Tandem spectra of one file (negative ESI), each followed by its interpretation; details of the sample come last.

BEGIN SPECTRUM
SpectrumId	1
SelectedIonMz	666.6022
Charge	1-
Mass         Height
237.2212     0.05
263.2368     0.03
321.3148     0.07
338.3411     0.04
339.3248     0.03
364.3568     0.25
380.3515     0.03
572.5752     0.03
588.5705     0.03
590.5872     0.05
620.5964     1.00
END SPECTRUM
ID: The ion is C41H80NO5-. Class: Sphingolipids. Confidence 1.00. Retention time: 596 s. CE 35.
Fragment ions: m/z 620.5964 C40H78NO3-; m/z 590.5872 C39H76NO2-; m/z 364.3568 C24H46NO-; m/z 338.3411 C22H44NO-; m/z 321.3148 C22H41O-; m/z 237.2212 C16H29O-

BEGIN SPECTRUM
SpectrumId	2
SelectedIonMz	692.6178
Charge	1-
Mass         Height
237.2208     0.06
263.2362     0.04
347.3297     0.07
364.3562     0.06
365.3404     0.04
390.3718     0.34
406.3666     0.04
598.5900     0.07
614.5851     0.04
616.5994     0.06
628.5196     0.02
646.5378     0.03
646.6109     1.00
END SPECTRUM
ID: The ion is C43H82NO5-. Class: Sphingolipids. Confidence 1.00. Retention time: 592 s. CE 35.
Fragment ions: m/z 646.6109 C42H80NO3-; m/z 616.5994 C41H78NO2-; m/z 614.5851 C41H76NO2-; m/z 598.5900 C41H76NO-; m/z 406.3666 C26H48NO2-; m/z 390.3718 C26H48NO-; m/z 365.3404 C24H45O2-; m/z 364.3562 C24H46NO-; m/z 347.3297 C24H43O-; m/z 263.2362 C18H31O-; m/z 237.2208 C16H29O-

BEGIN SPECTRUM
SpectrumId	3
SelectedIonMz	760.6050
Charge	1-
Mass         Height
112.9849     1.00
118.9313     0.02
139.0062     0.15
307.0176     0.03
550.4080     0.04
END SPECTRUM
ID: The ion is C44H83NNaO7-. This ion alone may not settle the call. Confidence 0.98. Retention time: 593 s. CE 35.
Fragment ions: m/z 112.9849 C2H2NaO4-

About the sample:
Source: Homo sapiens
Mass spectrometer: Obitrap ID-X Tribrid
Time: 2-10 days (fresh, pre-placement)
Clinical group: deceased body donor
Method: HILIC, negative ESI, metabolomics
Material: tibial bone
Decomposition stage: Fresh
Title: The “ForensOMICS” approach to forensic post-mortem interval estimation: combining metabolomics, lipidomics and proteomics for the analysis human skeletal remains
